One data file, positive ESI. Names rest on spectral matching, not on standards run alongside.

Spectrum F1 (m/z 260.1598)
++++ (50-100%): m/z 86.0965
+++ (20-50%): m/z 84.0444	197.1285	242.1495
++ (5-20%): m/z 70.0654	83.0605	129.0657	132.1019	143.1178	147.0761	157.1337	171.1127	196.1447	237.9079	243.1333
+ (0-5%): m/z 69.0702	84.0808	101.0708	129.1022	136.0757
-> Ion C11H22N3O4+, likely [M+H]+ of C11H21N3O4; structure open. Class: Carboxylic acids and derivatives. RT 31 s.
Annotated peaks: 243.1333 C11H19N2O4+ (loss of NH3) | 242.1495 C11H20N3O3+ (loss of H2O) | 197.1285 C10H17N2O2+ (loss of CH5NO2) | 196.1447 C10H18N3O+ (loss of CH2O2 + H2O) | 171.1127 C8H15N2O2+ (loss of C3H7NO2) | 157.1337 C8H17N2O+ | 147.0761 C5H11N2O3+ | 143.1178 C7H15N2O+ | 132.1019 C6H14NO2+ | 129.1022 C6H13N2O+ | 129.0657 C5H9N2O2+ | 101.0708 C4H9N2O+ | 86.0965 C5H12N+ | 84.0808 C5H10N+ | 84.0444 C4H6NO+ | 83.0605 C4H7N2+ | 70.0654 C4H8N+ | 69.0702 C5H9+
Structure candidates for C11H21N3O4 [M+H]+, most likely first: Gln-Ile, CCC(C)C(NC(=O)C(N)CCC(N)=O)C(=O)O, p=10% | Gln-Leu, CC(C)CC(NC(=O)C(N)CCC(N)=O)C(=O)O, p=6% | other, p=84%

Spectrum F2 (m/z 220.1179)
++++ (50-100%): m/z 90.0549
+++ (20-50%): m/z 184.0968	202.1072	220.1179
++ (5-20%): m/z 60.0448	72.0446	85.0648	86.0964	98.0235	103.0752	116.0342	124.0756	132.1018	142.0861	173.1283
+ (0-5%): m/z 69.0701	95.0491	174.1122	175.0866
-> Level 2: pantothenic acid | C9H17NO5 | [M+H]+ | CC(C)(CO)C(O)C(=O)NCCC(=O)O. RT 32 s.
Annotated peaks: 220.1179 precursor | 202.1072 C9H16NO4+ (loss of H2O) | 184.0968 C9H14NO3+ (loss of 2 H2O) | 174.1122 C8H16NO3+ (loss of CH2O2) | 142.0861 C7H12NO2+ (loss of C2H6O3) | 124.0756 C7H10NO+ (loss of C2H8O4) | 116.0342 C4H6NO3+ | 103.0752 C5H11O2+ | 98.0235 C4H4NO2+ | 95.0491 C6H7O+ | 90.0549 C3H8NO2+ | 86.0964 C5H12N+ | 85.0648 C5H9O+ | 72.0446 C3H6NO+ | 69.0701 C5H9+

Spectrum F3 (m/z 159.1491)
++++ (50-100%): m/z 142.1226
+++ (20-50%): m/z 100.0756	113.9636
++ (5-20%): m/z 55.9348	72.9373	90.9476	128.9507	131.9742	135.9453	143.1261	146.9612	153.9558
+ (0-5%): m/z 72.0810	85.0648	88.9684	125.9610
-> Ion C8H19N2O+, likely [M+H]+ of C8H18N2O; structure open. RT 33 s.
Annotated peaks: 142.1226 C8H16NO+ (loss of NH3) | 100.0756 C5H10NO+ (loss of C3H9N)
Structure candidates for C8H18N2O [M+H]+, most likely first: N-(3-aminopropyl)pentanamide, CCCCC(=O)NCCCN (in silico), p=5% | putrescine-C4:0, CCCC(=O)NCCCCN, p=5% | 5-amino-N-propylpentanamide, CCCNC(=O)CCCCN, p=3% | other, p=87%

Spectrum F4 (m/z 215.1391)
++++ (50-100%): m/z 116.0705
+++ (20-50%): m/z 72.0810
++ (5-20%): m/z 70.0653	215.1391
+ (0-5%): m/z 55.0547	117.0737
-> Putatively Valylproline (C10H18N2O3, [M+H]+): C(C)(C)C(N)C(=O)N1CCCC1C(=O)O. RT 34 s.
Annotated peaks: 215.1391 precursor | 116.0705 C5H10NO2+ (loss of C5H9NO) | 72.0810 C4H10N+ valine immonium | 70.0653 C4H8N+ pyrrolinium (proline/pyrrolidine immonium) | 55.0547 C4H7+

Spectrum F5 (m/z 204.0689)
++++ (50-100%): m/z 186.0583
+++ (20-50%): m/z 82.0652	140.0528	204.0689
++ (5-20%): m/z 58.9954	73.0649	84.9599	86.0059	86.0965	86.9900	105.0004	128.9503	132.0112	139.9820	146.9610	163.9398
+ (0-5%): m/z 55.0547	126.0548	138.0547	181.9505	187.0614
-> Ion formula C8H14NO3S+; adduct and structure open. Class: Carboxylic acids and derivatives. RT 40 s.
Annotated peaks: 204.0689 precursor | 186.0583 C8H12NO2S+ (loss of H2O) | 140.0528 C7H10NS+ (loss of CH2O2 + H2O) | 132.0112 C4H6NO2S+ (loss of C4H8O) | 126.0548 C6H8NO2+ (loss of C2H6OS) | 105.0004 C3H5O2S+ (loss of C5H9NO) | 86.9900 C3H3OS+ | 86.0965 C5H12N+ | 86.0059 C3H4NS+ | 82.0652 C5H8N+ | 73.0649 C4H9O+ | 58.9954 C2H3S+ | 55.0547 C4H7+

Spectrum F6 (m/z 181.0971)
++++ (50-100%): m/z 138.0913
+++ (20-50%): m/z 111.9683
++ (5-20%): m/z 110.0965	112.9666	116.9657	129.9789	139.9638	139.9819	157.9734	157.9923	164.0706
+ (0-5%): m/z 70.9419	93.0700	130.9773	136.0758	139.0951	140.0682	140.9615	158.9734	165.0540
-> Ion formula C9H13N2O2+; adduct and structure open. RT 40 s.
Annotated peaks: 164.0706 C9H10NO2+ (loss of NH3) | 138.0913 C8H12NO+ (loss of HNCO) | 110.0965 C7H12N+ (loss of C2HNO2)

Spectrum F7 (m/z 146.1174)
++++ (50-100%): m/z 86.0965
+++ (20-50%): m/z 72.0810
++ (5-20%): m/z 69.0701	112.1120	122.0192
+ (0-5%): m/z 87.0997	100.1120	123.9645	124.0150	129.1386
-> Ion formula C7H16NO2+; adduct and structure open. Class: Carboxylic acids and derivatives. RT 41 s.
Annotated peaks: 86.0965 C5H12N+ (loss of C2H4O2) | 72.0810 C4H10N+ (loss of C3H6O2) | 69.0701 C5H9+ (loss of C2H7NO2)

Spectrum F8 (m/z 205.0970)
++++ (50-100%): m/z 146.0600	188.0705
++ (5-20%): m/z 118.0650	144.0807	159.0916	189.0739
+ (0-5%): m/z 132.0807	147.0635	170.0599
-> [M+H]+, C11H12N2O2, NC(Cc1c[nH]c2ccccc12)C(=O)O, Tryptophan [level 2] The spectrum does not separate it from O=C(O)CNCc1c[nH]c2ccccc12. Class: Organoheterocyclic compounds / Indoles and derivatives. RT 51 s.
Annotated peaks: 188.0705 C11H10NO2+ (loss of NH3) | 170.0599 C11H8NO+ (loss of H2O + NH3) | 159.0916 C10H11N2+ (loss of CH2O2) | 146.0600 C9H8NO+ (loss of C2H5NO) | 144.0807 C10H10N+ (loss of CH3NO2) | 132.0807 C9H10N+ (loss of C2H3NO2) | 118.0650 C8H8N+ (loss of C3H5NO2)

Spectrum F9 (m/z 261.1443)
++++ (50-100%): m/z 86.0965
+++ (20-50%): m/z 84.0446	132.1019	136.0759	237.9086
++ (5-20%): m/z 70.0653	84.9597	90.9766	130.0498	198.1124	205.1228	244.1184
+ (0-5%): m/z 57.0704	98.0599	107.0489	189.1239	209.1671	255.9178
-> Ion C11H21N2O5+, likely [M+H]+ of C11H20N2O5; structure open. Class: Carboxylic acids and derivatives. RT 52 s.
Annotated peaks: 244.1184 C11H18NO5+ (loss of NH3) | 198.1124 C10H16NO3+ (loss of CH5NO2) | 136.0759 C8H10NO+ | 132.1019 C6H14NO2+ | 130.0498 C5H8NO3+ | 107.0489 C7H7O+ | 98.0599 C5H8NO+ | 86.0965 C5H12N+ | 84.0446 C4H6NO+ | 70.0653 C4H8N+ | 57.0704 C4H9+
Structure candidates for C11H20N2O5 [M+H]+, most likely first: gamma-Glutamylleucine, CC(C)CC(NC(=O)CCC(N)C(=O)O)C(=O)O, p=21% | gamma-Glu-Ile, CCC(C)C(NC(=O)CCC(N)C(=O)O)C(=O)O, p=5% | other, p=74%

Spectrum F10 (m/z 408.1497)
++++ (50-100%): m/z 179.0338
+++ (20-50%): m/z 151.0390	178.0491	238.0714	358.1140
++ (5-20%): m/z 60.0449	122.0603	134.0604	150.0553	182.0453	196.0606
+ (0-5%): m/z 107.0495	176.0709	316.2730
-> Ion formula C16H26NO11+; adduct and structure open. Class: Organooxygen compounds. RT 53 s.
Annotated peaks: 358.1140 C15H20NO9+ (loss of CH6O2) | 196.0606 C9H10NO4+ | 182.0453 C8H8NO4+ | 179.0338 C9H7O4+ | 178.0491 C9H8NO3+ | 151.0390 C8H7O3+ | 150.0553 C8H8NO2+ | 134.0604 C8H8NO+ | 122.0603 C7H8NO+ | 60.0449 C2H6NO+

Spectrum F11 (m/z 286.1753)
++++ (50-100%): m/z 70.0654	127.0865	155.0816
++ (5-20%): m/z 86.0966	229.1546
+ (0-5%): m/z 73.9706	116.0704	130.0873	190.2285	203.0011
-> Ion C13H24N3O4+, likely [M+H]+ of C13H23N3O4; structure open. RT 54 s.
Annotated peaks: 229.1546 C11H21N2O3+ (loss of C2H3NO) | 155.0816 C7H11N2O2+ | 127.0865 C6H11N2O+ | 116.0704 C5H10NO2+ | 86.0966 C5H12N+ | 70.0654 C4H8N+
Structure candidates for C13H23N3O4 [M+H]+, most likely first: Gly-Pro-Ile, CCC(C)C(NC(=O)C1CCCN1C(=O)CN)C(=O)O, p=15% | Gly-Pro-Leu, CC(C)CC(NC(=O)C1CCCN1C(=O)CN)C(=O)O, p=10% | other, p=75%

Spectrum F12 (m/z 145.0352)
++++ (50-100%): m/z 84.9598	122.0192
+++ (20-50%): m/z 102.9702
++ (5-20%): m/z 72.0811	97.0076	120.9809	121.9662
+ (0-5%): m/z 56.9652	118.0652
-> No confident match or formula. RT 56 s.

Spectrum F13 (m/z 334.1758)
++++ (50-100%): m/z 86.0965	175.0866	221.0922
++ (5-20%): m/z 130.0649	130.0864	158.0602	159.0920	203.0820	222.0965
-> Ion C17H24N3O4+, likely [M+H]+ of C17H23N3O4; structure open. Class: Carboxylic acids and derivatives. RT 60 s.
Annotated peaks: 221.0922 C11H13N2O3+ | 203.0820 C11H11N2O2+ | 175.0866 C10H11N2O+ | 159.0920 C10H11N2+ | 158.0602 C10H8NO+ | 130.0864 C6H12NO2+ | 130.0649 C9H8N+ | 86.0965 C5H12N+
Structure candidates for C17H23N3O4 [M+H]+, most likely first: CC(C)CC(N)C(=O)NC(CC1C(=O)Nc2ccccc21)C(=O)O (in silico), p=11% | other, p=89%

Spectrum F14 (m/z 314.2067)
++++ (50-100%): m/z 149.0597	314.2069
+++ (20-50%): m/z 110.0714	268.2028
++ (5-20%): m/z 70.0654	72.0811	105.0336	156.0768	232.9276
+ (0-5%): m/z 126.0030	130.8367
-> Tentative composition C15H28N3O4+. RT 60 s.
Annotated peaks: 314.2069 precursor | 268.2028 C14H26N3O2+ (loss of CH2O2) | 156.0768 C6H10N3O2+ | 149.0597 C9H9O2+ | 110.0714 C5H8N3+ | 105.0336 C7H5O+ | 72.0811 C4H10N+ | 70.0654 C4H8N+

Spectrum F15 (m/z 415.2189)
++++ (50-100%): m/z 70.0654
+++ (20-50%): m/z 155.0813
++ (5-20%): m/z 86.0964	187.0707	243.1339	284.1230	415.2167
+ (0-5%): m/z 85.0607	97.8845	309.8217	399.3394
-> Ion C18H31N4O7+, likely [M+H]+ of C18H30N4O7; structure open. Class: Polypeptides. RT 67 s.
Annotated peaks: 415.2167 precursor | 284.1230 C12H18N3O5+ | 243.1339 C11H19N2O4+ | 187.0707 C7H11N2O4+ | 155.0813 C7H11N2O2+ | 86.0964 C5H12N+ | 70.0654 C4H8N+
Structure candidates for C18H30N4O7 [M+H]+, most likely first: CC(C)CC(NC(=O)C(CCC(=O)O)NC(=O)CNC(=O)C1CCCN1)C(=O)O (in silico), p=11% | CCC(C)C(NC(=O)C(CCC(=O)O)NC(=O)CNC(=O)C1CCCN1)C(=O)O (in silico), p=8% | other, p=81%

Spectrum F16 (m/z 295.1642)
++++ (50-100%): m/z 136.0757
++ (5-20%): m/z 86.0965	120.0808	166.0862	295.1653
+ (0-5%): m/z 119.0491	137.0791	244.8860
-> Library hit: H-Tyr-Leu-OH; C15H22N2O4; [M+H]+; CC(C)CC(NC(=O)C(N)Cc1ccc(O)cc1)C(=O)O. Stereochemistry is not determined. RT 82 s.
Annotated peaks: 295.1653 precursor | 166.0862 C9H12NO2+ | 136.0757 C8H10NO+ | 120.0808 C8H10N+ | 119.0491 C8H7O+ | 86.0965 C5H12N+

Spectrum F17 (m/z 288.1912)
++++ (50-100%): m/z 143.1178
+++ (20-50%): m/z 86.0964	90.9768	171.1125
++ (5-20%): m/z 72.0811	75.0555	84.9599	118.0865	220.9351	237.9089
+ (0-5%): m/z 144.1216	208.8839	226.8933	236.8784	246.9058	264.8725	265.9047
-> Ion C13H26N3O4+, likely [M+H]+ of C13H25N3O4; structure open. RT 101 s.
Annotated peaks: 171.1125 C8H15N2O2+ | 143.1178 C7H15N2O+ | 118.0865 C5H12NO2+ | 86.0964 C5H12N+ | 75.0555 C2H7N2O+ | 72.0811 C4H10N+
Structure candidates for C13H25N3O4 [M+H]+, most likely first: Gly-Ile-Val, CCC(C)C(NC(=O)CN)C(=O)NC(C(=O)O)C(C)C, p=21% | Gly-Leu-Val, CC(C)CC(NC(=O)CN)C(=O)NC(C(=O)O)C(C)C, p=10% | other, p=69%

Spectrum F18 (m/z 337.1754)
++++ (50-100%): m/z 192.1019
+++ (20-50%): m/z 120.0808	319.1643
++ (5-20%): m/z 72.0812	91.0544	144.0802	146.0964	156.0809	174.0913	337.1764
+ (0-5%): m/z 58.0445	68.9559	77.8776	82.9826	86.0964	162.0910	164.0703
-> Ion C17H25N2O5+, likely [M+H]+ of C17H24N2O5; structure open. RT 122 s.
Annotated peaks: 337.1764 precursor | 319.1643 C17H23N2O4+ (loss of H2O) | 192.1019 C11H14NO2+ | 174.0913 C11H12NO+ | 164.0703 C9H10NO2+ | 162.0910 C10H12NO+ | 156.0809 C11H10N+ | 146.0964 C10H12N+ | 144.0802 C10H10N+ | 120.0808 C8H10N+ | 91.0544 C7H7+ | 86.0964 C5H12N+ | 72.0812 C4H10N+

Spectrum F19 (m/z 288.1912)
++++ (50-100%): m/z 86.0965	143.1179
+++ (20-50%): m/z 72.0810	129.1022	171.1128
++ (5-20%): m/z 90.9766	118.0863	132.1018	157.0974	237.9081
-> Ion C13H26N3O4+, likely [M+H]+ of C13H25N3O4; structure open. RT 122 s.
Annotated peaks: 171.1128 C8H15N2O2+ | 157.0974 C7H13N2O2+ | 143.1179 C7H15N2O+ | 132.1018 C6H14NO2+ | 129.1022 C6H13N2O+ | 118.0863 C5H12NO2+ | 86.0965 C5H12N+ | 72.0810 C4H10N+
Structure candidates for C13H25N3O4 [M+H]+, most likely first: Gly-Ile-Val, CCC(C)C(NC(=O)CN)C(=O)NC(C(=O)O)C(C)C, p=23% | Gly-Leu-Val, CC(C)CC(NC(=O)CN)C(=O)NC(C(=O)O)C(C)C, p=7% | other, p=70%

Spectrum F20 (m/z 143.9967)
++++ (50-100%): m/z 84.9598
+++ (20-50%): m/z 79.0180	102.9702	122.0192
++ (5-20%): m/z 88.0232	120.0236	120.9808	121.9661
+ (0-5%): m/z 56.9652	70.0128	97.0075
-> No confident match or formula. RT 122 s.

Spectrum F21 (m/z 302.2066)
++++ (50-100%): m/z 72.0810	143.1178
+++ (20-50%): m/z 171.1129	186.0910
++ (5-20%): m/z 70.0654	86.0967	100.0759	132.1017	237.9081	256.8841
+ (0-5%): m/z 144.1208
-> Ion C14H28N3O4+, likely [M+H]+ of C14H27N3O4; structure open. RT 123 s.
Annotated peaks: 171.1129 C8H15N2O2+ | 143.1178 C7H15N2O+ | 132.1017 C6H14NO2+ | 100.0759 C5H10NO+ | 86.0967 C5H12N+ | 72.0810 C4H10N+ | 70.0654 C4H8N+
Structure candidates for C14H27N3O4 [M+H]+, most likely first: Ala-Val-Ile, CCC(C)C(NC(=O)C(NC(=O)C(C)N)C(C)C)C(=O)O, p=17% | Ala-Val-Leu, CC(C)CC(NC(=O)C(NC(=O)C(C)N)C(C)C)C(=O)O, p=12% | other, p=71%

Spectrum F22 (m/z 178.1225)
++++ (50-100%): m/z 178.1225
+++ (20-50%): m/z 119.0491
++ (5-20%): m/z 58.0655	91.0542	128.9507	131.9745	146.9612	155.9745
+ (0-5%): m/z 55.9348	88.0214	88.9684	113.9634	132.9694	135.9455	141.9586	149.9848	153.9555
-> Ion formula C11H16NO+; adduct and structure open. RT 125 s.
Annotated peaks: 178.1225 precursor | 119.0491 C8H7O+ (loss of C3H9N) | 91.0542 C7H7+ (loss of C4H9NO) | 58.0655 C3H8N+
Structure candidates for C11H16NO [M]+, most likely first: (2-formylphenyl)methyl-trimethylazanium, C[N+](C)(C)Cc1ccccc1C=O, p=30% | (3-formylphenyl)methyl-trimethylazanium, C[N+](C)(C)Cc1cccc(C=O)c1, p=27% | trimethyl(phenacyl)azanium, C[N+](C)(C)CC(=O)c1ccccc1, p=10% | (4-formylphenyl)methyl-trimethylazanium, C[N+](C)(C)Cc1ccc(C=O)cc1, p=8% | other, p=25%

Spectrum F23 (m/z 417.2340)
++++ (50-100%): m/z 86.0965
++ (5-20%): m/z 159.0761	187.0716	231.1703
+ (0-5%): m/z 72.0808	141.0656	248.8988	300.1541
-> Ion C18H33N4O7+, likely [M+H]+ of C18H32N4O7; structure open. RT 128 s.
Annotated peaks: 231.1703 C11H23N2O3+ | 187.0716 C7H11N2O4+ | 159.0761 C6H11N2O3+ | 141.0656 C6H9N2O2+ | 86.0965 C5H12N+

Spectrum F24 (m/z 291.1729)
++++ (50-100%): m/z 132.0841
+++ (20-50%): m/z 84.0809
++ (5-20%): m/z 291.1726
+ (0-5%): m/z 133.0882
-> Ion C13H27N2O3S+, likely [M+H]+ of C13H26N2O3S; structure open. RT 130 s.
Annotated peaks: 291.1726 precursor | 132.0841 C6H14NS+ | 84.0809 C5H10N+

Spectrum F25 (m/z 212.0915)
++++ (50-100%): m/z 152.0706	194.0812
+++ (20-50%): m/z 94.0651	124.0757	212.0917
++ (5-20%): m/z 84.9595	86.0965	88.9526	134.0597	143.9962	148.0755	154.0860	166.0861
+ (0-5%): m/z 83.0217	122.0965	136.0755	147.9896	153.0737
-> Ion C10H14NO4+, likely [M+H]+ of C10H13NO4; structure open. RT 132 s.
Annotated peaks: 212.0917 precursor | 194.0812 C10H12NO3+ (loss of H2O) | 166.0861 C9H12NO2+ (loss of CH2O2) | 154.0860 C8H12NO2+ (loss of C2H2O2) | 152.0706 C8H10NO2+ (loss of C2H4O2) | 148.0755 C9H10NO+ (loss of CH2O2 + H2O) | 136.0755 C8H10NO+ (loss of C2H4O3) | 134.0597 C8H8NO+ (loss of C2H6O3) | 124.0757 C7H10NO+ (loss of C3H4O3) | 94.0651 C6H8N+

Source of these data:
Sample origin: Mus musculus
Instrument: Q Exactive
Study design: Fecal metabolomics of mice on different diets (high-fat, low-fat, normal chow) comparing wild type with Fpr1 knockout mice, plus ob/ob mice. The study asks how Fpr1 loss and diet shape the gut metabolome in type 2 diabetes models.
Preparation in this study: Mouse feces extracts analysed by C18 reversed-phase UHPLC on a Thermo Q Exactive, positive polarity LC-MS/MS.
Material: feces
Medium: high-fat diet
Genotype: Fpr1 knockout
Data set: SEED - Fpr1
Repository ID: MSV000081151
